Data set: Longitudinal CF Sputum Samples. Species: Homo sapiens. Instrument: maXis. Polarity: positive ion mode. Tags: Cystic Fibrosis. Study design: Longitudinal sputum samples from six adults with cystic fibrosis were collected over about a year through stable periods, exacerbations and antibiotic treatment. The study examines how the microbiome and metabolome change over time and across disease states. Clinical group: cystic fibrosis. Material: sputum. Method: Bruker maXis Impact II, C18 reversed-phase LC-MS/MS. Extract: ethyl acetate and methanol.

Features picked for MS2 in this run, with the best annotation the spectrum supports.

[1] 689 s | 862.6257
- "184.0715","17"
- "252.2648","9"
- "264.2673","55" <C18H34N+>
- "265.2708","17"
- "282.2767","13"
- "490.4934","4"
- "502.4985","16" <C34H64NO+>
- "503.5027","8"
- "504.5081","3"
- "520.5099","100"
- "521.5090","28"
- "522.5177","5"
- "844.6151","14" <C46H86NO12+ loss of H2O>
- "845.6074","6"
Assignment: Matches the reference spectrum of Hex2Cer 18:1;O2/16:0: C46H87NO13, ion [M+H]+. Double-bond positions are not determined.

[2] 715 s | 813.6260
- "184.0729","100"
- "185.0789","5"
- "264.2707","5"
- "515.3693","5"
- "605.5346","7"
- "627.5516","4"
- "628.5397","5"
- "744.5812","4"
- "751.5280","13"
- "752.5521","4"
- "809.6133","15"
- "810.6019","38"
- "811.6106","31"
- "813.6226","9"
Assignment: No annotation.

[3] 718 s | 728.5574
- "133.1004","15" <C10H13+>
- "184.0742","100"
- "294.3161","15"
- "337.2716","96" <C21H37O3+>
- "338.2761","28"
- "339.2864","96"
- "340.2901","33"
- "363.2903","28" <C26H37N+•>
- "390.2735","14"
- "392.2892","21"
- "542.4895","14"
- "585.5240","23" <C39H69O3+>
- "586.5318","13" <C35H73NO3P+>
- "587.5319","21"
Assignment: Ion formula C41H79NO7P+; adduct and structure open. Likely class: Glycerophospholipids. Confidence 0.98.

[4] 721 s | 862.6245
- "184.0723","11"
- "252.2701","5"
- "264.2675","85" <C18H34N+>
- "265.2711","19"
- "282.2795","14" <C18H36NO+>
- "502.4957","17" <C34H64NO+>
- "503.4991","5"
- "504.5091","4"
- "520.5077","100" <C34H66NO2+>
- "521.5106","37"
- "522.5119","6"
- "682.5677","3"
- "844.6149","15" <C46H86NO12+ loss of H2O>
- "845.6176","8"
Assignment: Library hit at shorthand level: Hex2Cer 18:1;O2/16:0 | C46H87NO13 | [M+H]+. Class: dihexosylceramide.

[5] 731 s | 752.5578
- "135.1168","6" <C10H15+>
- "164.0093","11" <C4H7NO4P+>
- "184.0736","100"
- "185.0759","17"
- "186.0771","8"
- "307.3009","6"
- "361.2723","58" <C23H37O3+>
- "363.2896","10" <C23H39O3+>
- "392.2878","7"
- "609.5198","6" <C34H74O6P+>
- "611.5438","8"
- "749.6216","9"
- "750.5354","7"
- "752.5666","7"
Assignment: Ion formula C43H79NO7P+; adduct and structure open. Likely class: Glycerophospholipids. Confidence 0.93.

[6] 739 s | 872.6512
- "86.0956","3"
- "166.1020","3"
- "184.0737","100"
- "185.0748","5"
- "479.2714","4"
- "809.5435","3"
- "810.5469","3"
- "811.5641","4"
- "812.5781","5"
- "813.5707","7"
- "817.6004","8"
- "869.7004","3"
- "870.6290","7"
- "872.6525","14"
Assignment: Ion formula C50H92NNaO7P+; adduct and structure open. Another ion of the same compound would help confirm this. Confidence 0.96.

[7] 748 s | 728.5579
- "184.0719","100"
- "337.2735","82" <C21H37O3+>
- "339.2884","78" <C21H39O3+>
- "363.2837","26"
- "364.2928","17"
- "392.2901","27" <C20H43NO4P+>
- "542.4843","25" <C40H62+•>
- "543.4987","17"
- "585.5178","19"
- "586.5256","15"
- "587.5349","14"
- "666.4801","27"
- "667.4904","21" <C38H70NO6P+•>
- "726.5473","24"
Assignment: Ion formula C41H79NO7P+; adduct and structure open. Likely class: Glycerophospholipids. Confidence 1.00.

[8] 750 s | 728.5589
- "184.0733","98"
- "337.2723","100" <C21H37O3+>
- "339.2898","100" <C21H39O3+>
- "340.2953","43"
- "362.2798","31" <C19H41NO3P+>
- "363.2863","22"
- "392.2929","22"
- "542.4857","35"
- "585.5223","24" <C39H69O3+>
- "666.4824","48" <C38H69NO6P+ loss of C3H10O>
- "667.4886","24"
- "669.4835","26" <C38H70O7P+ loss of C3H9N>
- "725.5408","26"
- "726.5624","23"
Assignment: Ion formula C41H79NO7P+; adduct and structure open. Likely class: Glycerophospholipids. Confidence 1.00.

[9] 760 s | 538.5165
- "125.0201","2"
- "137.0591","2"
- "169.0432","2"
- "193.0805","2"
- "231.1134","2"
- "236.2369","3"
- "239.1544","2"
- "252.2648","12"
- "264.2669","100" <C18H34N+>
- "265.2686","20"
- "266.2697","5"
- "282.2786","23" <C18H36NO+>
- "347.2921","2"
- "536.5944","3"
Assignment: ceramide; Cer 18:1;O2/16:0; C34H67NO3; [M+H]+.

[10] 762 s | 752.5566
- "146.9858","9"
- "164.0044","9"
- "184.0720","100"
- "185.0746","16"
- "361.2722","50" <C23H37O3+>
- "362.2721","13"
- "363.2892","8" <C23H39O3+>
- "387.2837","11"
- "392.2878","9"
- "571.4708","9" <C37H63O4+>
- "611.5375","11" <C41H71O3+>
- "613.5548","8" <C41H73O3+>
- "695.4653","8"
- "752.5607","7" <precursor>
Assignment: Ion formula C43H79NO7P+; adduct and structure open. Likely class: Glycerophospholipids. Confidence 0.93.

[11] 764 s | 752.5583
- "120.9660","10"
- "184.0727","100"
- "185.0756","8"
- "186.0785","10"
- "307.2989","8" <C21H39O+>
- "361.2740","36" <C23H37O3+>
- "362.2765","13"
- "363.2885","7" <C23H39O3+>
- "392.2973","11"
- "611.5453","7"
- "612.5460","7" <C37H75NO3P+>
- "695.4968","6" <C40H72O7P+ loss of C3H7N>
- "708.4971","8" <C40H71NO7P+ loss of C3H8>
- "750.5389","11"
Assignment: Ion formula C43H79NO7P+; adduct and structure open. Confidence 0.99.

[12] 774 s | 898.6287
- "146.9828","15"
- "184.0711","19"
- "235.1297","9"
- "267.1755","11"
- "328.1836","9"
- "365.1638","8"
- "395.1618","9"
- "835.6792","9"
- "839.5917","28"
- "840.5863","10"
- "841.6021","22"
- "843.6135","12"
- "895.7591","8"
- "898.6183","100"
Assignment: Unassigned.

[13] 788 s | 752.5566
- "146.9830","15" <C4H4O4P+>
- "184.0729","100"
- "185.0768","16"
- "203.1817","10"
- "361.2717","71" <C23H37O3+>
- "362.2724","16"
- "363.2866","13"
- "387.2849","12"
- "389.3054","14" <C25H41O3+>
- "390.2715","9"
- "571.4680","15"
- "611.5352","20"
- "612.5430","9"
- "695.4669","23"
Assignment: Ion formula C43H79NO7P+; adduct and structure open. Likely class: Glycerophospholipids. Confidence 0.99.

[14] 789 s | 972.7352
- "184.0758","5"
- "264.2683","51" <C18H34N+>
- "282.2788","13" <C18H36NO+>
- "600.6041","7" <C41H78NO+>
- "612.6027","22"
- "613.6117","12" <C39H81O4+>
- "628.6110","7"
- "629.6063","5" <C39H81O5+>
- "630.6146","100" <C42H80NO2+>
- "631.6208","50"
- "632.6276","16"
- "648.6238","8"
- "954.7208","30" <C54H100NO12+ loss of H2O>
- "955.7182","15"
Assignment: Likely formula C54H101NO13 ([M+H]+, ion C54H102NO13+). Confidence 0.96.

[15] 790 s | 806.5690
- "146.9813","15"
- "184.0729","100"
- "185.0741","3"
- "361.2714","5" <C23H37O3+>
- "623.5013","9"
- "624.5066","3"
- "625.5152","8"
- "627.5252","5"
- "747.4946","7" <C43H72O8P+ loss of C3H9N>
- "748.4929","4"
- "749.5049","8"
- "750.5063","3"
- "751.5210","7"
- "806.5624","12" <precursor>
Assignment: Likely formula C46H80NO8P ([M+H]+, ion C46H81NO8P+). Likely class: Glycerophospholipids. Confidence 0.94.

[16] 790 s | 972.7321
- "264.2671","43" <C18H34N+>
- "265.2715","8"
- "282.2791","7" <C18H36NO+>
- "612.6096","15"
- "613.6121","13" <C39H81O4+>
- "614.6159","6"
- "628.5994","7" <C42H78NO2+>
- "630.6160","100" <C42H80NO2+>
- "631.6198","41"
- "632.6272","10"
- "648.6183","4"
- "954.7266","20"
- "955.7378","12"
- "956.7219","5"
Assignment: Likely formula C54H101NO13 ([M+H]+, ion C54H102NO13+). Confidence 0.97.

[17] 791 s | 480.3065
- "81.0678","5"
- "93.0701","5" <C7H9+>
- "95.0854","8" <C7H11+>
- "107.0837","8"
- "109.1008","11" <C8H13+>
- "119.0834","4"
- "135.1149","10"
- "265.2496","9"
- "308.2919","8"
- "309.2944","6"
- "337.2746","36"
- "338.2723","11"
- "339.2869","100"
- "340.2875","12"
Assignment: Level 3: LPE 18:1 | C23H46NO7P | [M+H]+. Double-bond position and branching are not determined.

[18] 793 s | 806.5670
- "146.9813","26"
- "184.0729","100"
- "185.0771","6"
- "601.5172","7" <C39H69O4+>
- "623.4988","23" <C34H72O7P+>
- "624.5002","12"
- "625.5128","11" <C34H74O7P+>
- "627.5288","8"
- "747.4899","21"
- "748.4965","8"
- "749.5021","16"
- "750.5080","7"
- "751.5267","11" <C43H76O8P+ loss of C3H5N>
- "806.5632","27" <precursor>
Assignment: Likely formula C46H80NO8P ([M+H]+, ion C46H81NO8P+). Likely class: Glycerophospholipids. Confidence 0.92.

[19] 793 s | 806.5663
- "146.9812","39"
- "184.0723","100"
- "601.5166","11" <C39H69O4+>
- "603.5314","6" <C39H71O4+>
- "623.4988","24" <C34H72O7P+>
- "624.4996","11"
- "625.5165","15"
- "626.5219","6"
- "627.5306","9" <C41H71O4+>
- "747.4923","22" <C43H72O8P+ loss of C3H9N>
- "748.4948","10"
- "749.5078","19" <C43H74O8P+ loss of C3H7N>
- "751.5229","9" <C43H76O8P+ loss of C3H5N>
- "806.5635","32" <precursor>
Assignment: Likely formula C46H80NO8P ([M+H]+, ion C46H81NO8P+). Likely class: Glycerophospholipids. Confidence 0.92.

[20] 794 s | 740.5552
- "86.0973","2"
- "125.0003","2"
- "146.9823","6" <C2H5NaO4P+>
- "184.0729","100"
- "185.0765","2"
- "537.5223","7" <C35H69O3+>
- "538.5302","2"
- "559.5009","3"
- "601.5220","2"
- "681.4830","6" <C37H71NaO7P+ loss of C3H9N>
- "682.4848","2"
- "683.4948","22" <C37H73NaO7P+ loss of C3H7N>
- "684.5007","7"
- "740.5535","2" <precursor>
Assignment: Ion formula C40H80NNaO7P+; adduct and structure open. Likely class: Glycerophospholipids. Confidence 0.93.

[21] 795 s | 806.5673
- "86.0965","5" <C5H12N+>
- "146.9812","37"
- "184.0732","100"
- "601.5139","8"
- "623.5023","22" <C41H67O4+>
- "624.5046","11"
- "625.5167","11"
- "626.5127","6"
- "627.5340","7" <C41H71O4+>
- "747.4908","23" <C43H72O8P+ loss of C3H9N>
- "748.4957","10"
- "749.5039","14"
- "751.5236","8" <C43H76O8P+ loss of C3H5N>
- "806.5652","35" <precursor>
Assignment: Likely formula C46H80NO8P ([M+H]+, ion C46H81NO8P+). Likely class: Glycerophospholipids. Confidence 0.93.

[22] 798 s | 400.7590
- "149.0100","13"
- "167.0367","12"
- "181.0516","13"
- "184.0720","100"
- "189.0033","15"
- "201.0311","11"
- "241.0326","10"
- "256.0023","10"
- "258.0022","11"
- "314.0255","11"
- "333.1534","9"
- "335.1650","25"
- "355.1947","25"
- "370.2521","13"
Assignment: Unassigned.

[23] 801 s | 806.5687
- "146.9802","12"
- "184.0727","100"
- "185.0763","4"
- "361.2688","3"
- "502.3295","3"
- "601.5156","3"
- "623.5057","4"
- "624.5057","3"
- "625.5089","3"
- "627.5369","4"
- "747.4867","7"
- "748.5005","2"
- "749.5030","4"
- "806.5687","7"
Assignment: Likely formula C46H80NO8P ([M+H]+, ion C46H81NO8P+). Likely class: Glycerophospholipids. Confidence 0.92.

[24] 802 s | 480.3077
- "77.0407","7"
- "95.0844","9" <C7H11+>
- "97.0685","15"
- "109.1008","15" <C8H13+>
- "135.1199","16"
- "165.1639","11" <C12H21+>
- "216.0633","9" <C5H15NO6P+>
- "264.2664","14"
- "265.2494","13"
- "308.2971","8"
- "338.2733","9"
- "339.2863","100"
- "340.2874","17"
- "342.8004","7"
Assignment: Level 3: LPE 18:1 | C23H46NO7P | [M+H]+.
